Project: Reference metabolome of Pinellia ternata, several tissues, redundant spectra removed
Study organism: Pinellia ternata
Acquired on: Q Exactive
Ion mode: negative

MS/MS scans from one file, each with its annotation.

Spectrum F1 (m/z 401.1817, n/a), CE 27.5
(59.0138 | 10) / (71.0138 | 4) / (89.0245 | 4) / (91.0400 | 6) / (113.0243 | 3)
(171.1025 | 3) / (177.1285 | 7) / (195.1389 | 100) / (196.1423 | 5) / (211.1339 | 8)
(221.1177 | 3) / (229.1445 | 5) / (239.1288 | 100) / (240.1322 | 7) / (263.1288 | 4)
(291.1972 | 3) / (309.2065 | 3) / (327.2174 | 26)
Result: C19H29O9-; most likely C19H30O9 as [M-H]-. No structure assigned. (p = 0.97).
Peak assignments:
59.0138: C2H3O2-
91.0400: C3H7O3-
177.1285: C12H17O-
195.1389: C12H19O2-
211.1339: C12H19O3-
229.1445: C12H21O4-
239.1288: C13H19O4-

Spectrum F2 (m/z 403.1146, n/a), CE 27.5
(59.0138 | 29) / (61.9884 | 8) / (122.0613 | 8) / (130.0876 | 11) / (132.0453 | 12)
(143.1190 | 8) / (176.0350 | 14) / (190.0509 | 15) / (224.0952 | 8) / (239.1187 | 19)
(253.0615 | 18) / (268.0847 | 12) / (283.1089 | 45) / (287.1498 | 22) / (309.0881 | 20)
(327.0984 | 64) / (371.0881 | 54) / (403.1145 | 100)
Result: Composition C19H19N2O8-; not identified further. (p = 0.93).
Peak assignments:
59.0138: C2H3O2-
122.0613: C7H8NO-
130.0876: C6H12NO2-
132.0453: C8H6NO-
176.0350: C9H6NO3-
190.0509: C10H8NO3-
224.0952: C14H12N2O-•
239.1187: C15H15N2O-
253.0615: C14H9N2O3-
268.0847: C15H12N2O3-•
283.1089: C16H15N2O3-
309.0881: C17H13N2O4- (loss of C2H6O4)
327.0984: C17H15N2O5- (loss of C2H4O3)
371.0881: C18H15N2O7- (loss of CH4O)
403.1145: C19H19N2O8- (precursor)

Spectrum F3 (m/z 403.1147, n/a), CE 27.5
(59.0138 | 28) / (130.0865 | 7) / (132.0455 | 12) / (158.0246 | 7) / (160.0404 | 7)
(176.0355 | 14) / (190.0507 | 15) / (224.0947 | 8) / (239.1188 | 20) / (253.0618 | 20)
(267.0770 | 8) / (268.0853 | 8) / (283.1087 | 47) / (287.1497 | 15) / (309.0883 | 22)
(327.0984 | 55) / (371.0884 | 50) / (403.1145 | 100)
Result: Composition C19H19N2O8-; not identified further. (p = 0.93).
Peak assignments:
59.0138: C2H3O2-
132.0455: C8H6NO-
160.0404: C9H6NO2-
176.0355: C9H6NO3-
190.0507: C10H8NO3-
239.1188: C15H15N2O-
253.0618: C14H9N2O3-
267.0770: C15H11N2O3-
268.0853: C15H12N2O3-•
283.1087: C16H15N2O3-
309.0883: C17H13N2O4- (loss of C2H6O4)
327.0984: C17H15N2O5- (loss of C2H4O3)
371.0884: C18H15N2O7- (loss of CH4O)
403.1145: C19H19N2O8- (precursor)

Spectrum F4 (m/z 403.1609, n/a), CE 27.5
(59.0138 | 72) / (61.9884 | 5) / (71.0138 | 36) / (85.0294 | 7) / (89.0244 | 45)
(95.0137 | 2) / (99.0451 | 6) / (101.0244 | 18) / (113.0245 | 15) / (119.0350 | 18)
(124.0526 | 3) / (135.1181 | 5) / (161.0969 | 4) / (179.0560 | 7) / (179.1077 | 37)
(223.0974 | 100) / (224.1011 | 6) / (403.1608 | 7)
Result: Composition C18H27O10-; not identified further. (p = 1.00).
Peak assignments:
59.0138: C2H3O2-
71.0138: C3H3O2-
85.0294: C4H5O2-
89.0244: C3H5O3-
99.0451: C5H7O2-
101.0244: C4H5O3-
113.0245: C5H5O3-
119.0350: C4H7O4-
135.1181: C10H15-
179.0560: C6H11O6-
179.1077: C11H15O2-
223.0974: C12H15O4-
403.1608: C18H27O10- (precursor)

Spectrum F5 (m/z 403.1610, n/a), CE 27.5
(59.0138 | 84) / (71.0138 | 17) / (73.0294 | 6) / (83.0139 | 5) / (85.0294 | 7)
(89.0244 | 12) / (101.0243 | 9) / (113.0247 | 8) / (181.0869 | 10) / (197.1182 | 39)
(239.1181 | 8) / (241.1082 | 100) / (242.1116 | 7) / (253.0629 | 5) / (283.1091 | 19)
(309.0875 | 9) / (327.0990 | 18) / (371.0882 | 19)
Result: C18H27O10-; most likely C18H28O10 as [M-H]-. No structure assigned. (p = 0.96).
Peak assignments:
59.0138: C2H3O2-
71.0138: C3H3O2-
73.0294: C3H5O2-
83.0139: C4H3O2-
85.0294: C4H5O2-
89.0244: C3H5O3-
101.0243: C4H5O3-
113.0247: C5H5O3-
181.0869: C10H13O3-
197.1182: C11H17O3-
241.1082: C12H17O5-

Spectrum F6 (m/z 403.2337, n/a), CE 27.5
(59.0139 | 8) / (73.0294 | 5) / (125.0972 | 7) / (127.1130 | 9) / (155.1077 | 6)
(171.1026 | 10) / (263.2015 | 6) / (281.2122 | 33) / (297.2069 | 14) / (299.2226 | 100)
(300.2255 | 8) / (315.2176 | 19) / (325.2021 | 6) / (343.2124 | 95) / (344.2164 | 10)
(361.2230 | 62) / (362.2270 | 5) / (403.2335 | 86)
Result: Composition C20H35O8-; not identified further. (p = 1.00).
Peak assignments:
59.0139: C2H3O2-
73.0294: C3H5O2-
125.0972: C8H13O-
127.1130: C8H15O-
155.1077: C9H15O2-
171.1026: C9H15O3-
263.2015: C17H27O2-
281.2122: C17H29O3-
297.2069: C17H29O4-
299.2226: C17H31O4-
315.2176: C17H31O5- (loss of C3H4O3)
325.2021: C18H29O5- (loss of C2H6O3)
343.2124: C18H31O6- (loss of C2H4O2)
361.2230: C18H33O7- (loss of C2H2O)
403.2335: C20H35O8- (precursor)

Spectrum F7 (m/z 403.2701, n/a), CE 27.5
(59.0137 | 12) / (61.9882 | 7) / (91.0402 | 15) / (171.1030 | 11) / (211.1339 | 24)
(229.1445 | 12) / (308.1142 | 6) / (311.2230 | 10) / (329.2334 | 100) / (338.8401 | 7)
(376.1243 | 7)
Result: Composition C21H39O7-; not identified further. Class: Fatty Acyls. (p = 1.00).
Peak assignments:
59.0137: C2H3O2-
91.0402: C3H7O3-
171.1030: C9H15O3-
211.1339: C12H19O3-
229.1445: C12H21O4-
311.2230: C18H31O4- (loss of C3H8O3)
329.2334: C18H33O5- (loss of C3H6O2)

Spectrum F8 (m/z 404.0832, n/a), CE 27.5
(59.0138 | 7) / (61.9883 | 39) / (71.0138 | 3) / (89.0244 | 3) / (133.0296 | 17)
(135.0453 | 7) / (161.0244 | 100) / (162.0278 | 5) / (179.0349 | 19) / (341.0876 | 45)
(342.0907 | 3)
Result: Ion formula probably C15H18NO12-. (p = 0.63).
Peak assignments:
59.0138: C2H3O2-
133.0296: C8H5O2-
135.0453: C8H7O2-
161.0244: C9H5O3-
179.0349: C9H7O4-
